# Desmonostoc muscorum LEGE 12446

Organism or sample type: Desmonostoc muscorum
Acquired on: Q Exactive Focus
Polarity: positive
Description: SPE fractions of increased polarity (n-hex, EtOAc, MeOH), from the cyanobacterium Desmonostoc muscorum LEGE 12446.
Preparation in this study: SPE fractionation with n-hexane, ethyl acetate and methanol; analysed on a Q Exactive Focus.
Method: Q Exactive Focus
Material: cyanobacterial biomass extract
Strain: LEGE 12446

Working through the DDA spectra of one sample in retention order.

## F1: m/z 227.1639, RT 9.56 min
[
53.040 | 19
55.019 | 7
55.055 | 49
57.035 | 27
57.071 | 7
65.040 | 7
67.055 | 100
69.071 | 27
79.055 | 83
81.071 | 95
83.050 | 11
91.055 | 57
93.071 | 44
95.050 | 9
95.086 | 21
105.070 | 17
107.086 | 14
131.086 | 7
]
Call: C13H23O3+; most likely C13H22O3 as [M+H]+. No structure assigned. (p = 0.96).
Fragment ions: 53.040 C4H5+; 55.019 C3H3O+; 55.055 C4H7+; 57.035 C3H5O+; 57.071 C4H9+; 65.040 C5H5+; 67.055 C5H7+; 69.071 C5H9+; 79.055 C6H7+; 81.071 C6H9+; 83.050 C5H7O+; 91.055 C7H7+; 93.071 C7H9+; 95.050 C6H7O+; 95.086 C7H11+; 105.070 C8H9+; 107.086 C8H11+; 131.086 C10H11+

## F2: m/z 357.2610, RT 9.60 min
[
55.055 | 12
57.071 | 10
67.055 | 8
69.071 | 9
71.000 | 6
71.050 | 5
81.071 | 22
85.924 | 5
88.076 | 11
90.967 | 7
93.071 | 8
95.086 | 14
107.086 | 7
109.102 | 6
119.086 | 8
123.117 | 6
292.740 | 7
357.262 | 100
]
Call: C18H38NaO5+; most likely C18H38O5 as [M+Na]+. No structure assigned. Class: Organooxygen compounds. Another ion of the same compound would help confirm this. (p = 0.91).
Fragment ions: 55.055 C4H7+; 57.071 C4H9+; 67.055 C5H7+; 69.071 C5H9+; 71.050 C4H7O+; 81.071 C6H9+; 93.071 C7H9+; 95.086 C7H11+; 107.086 C8H11+; 109.102 C8H13+; 119.086 C9H11+; 123.117 C9H15+; 357.262 precursor

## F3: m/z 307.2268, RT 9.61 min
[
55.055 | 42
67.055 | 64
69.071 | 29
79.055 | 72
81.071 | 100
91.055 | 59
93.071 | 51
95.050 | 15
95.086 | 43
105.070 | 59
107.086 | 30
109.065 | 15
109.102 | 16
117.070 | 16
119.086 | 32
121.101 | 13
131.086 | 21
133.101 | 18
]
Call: The ion is C19H31O3+. (p = 1.00).
Fragment ions: 55.055 C4H7+; 67.055 C5H7+; 69.071 C5H9+; 79.055 C6H7+; 81.071 C6H9+; 91.055 C7H7+; 93.071 C7H9+; 95.050 C6H7O+; 95.086 C7H11+; 105.070 C8H9+; 107.086 C8H11+; 109.065 C7H9O+; 109.102 C8H13+; 117.070 C9H9+; 119.086 C9H11+; 121.101 C9H13+; 131.086 C10H11+; 133.101 C10H13+

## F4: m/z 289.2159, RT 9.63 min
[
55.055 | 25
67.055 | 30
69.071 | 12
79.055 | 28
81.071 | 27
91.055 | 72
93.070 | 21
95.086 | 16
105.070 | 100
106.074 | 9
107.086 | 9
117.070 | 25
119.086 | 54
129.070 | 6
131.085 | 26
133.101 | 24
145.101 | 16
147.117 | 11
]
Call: The ion is C19H29O2+. (p = 1.00).
Fragment ions: 55.055 C4H7+; 67.055 C5H7+; 69.071 C5H9+; 79.055 C6H7+; 81.071 C6H9+; 91.055 C7H7+; 93.070 C7H9+; 95.086 C7H11+; 105.070 C8H9+; 107.086 C8H11+; 117.070 C9H9+; 119.086 C9H11+; 129.070 C10H9+; 131.085 C10H11+; 133.101 C10H13+; 147.117 C11H15+

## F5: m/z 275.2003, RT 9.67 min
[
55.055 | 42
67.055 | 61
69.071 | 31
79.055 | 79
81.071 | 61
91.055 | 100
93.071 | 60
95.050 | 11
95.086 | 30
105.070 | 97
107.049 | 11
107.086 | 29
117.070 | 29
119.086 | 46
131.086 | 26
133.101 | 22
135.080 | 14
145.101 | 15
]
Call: The ion is C18H27O2+. Class: Fatty Acyls. (p = 1.00).
Fragment ions: 55.055 C4H7+; 67.055 C5H7+; 69.071 C5H9+; 79.055 C6H7+; 81.071 C6H9+; 91.055 C7H7+; 93.071 C7H9+; 95.050 C6H7O+; 95.086 C7H11+; 105.070 C8H9+; 107.049 C7H7O+; 107.086 C8H11+; 117.070 C9H9+; 119.086 C9H11+; 131.086 C10H11+; 133.101 C10H13+; 135.080 C9H11O+; 145.101 C11H13+
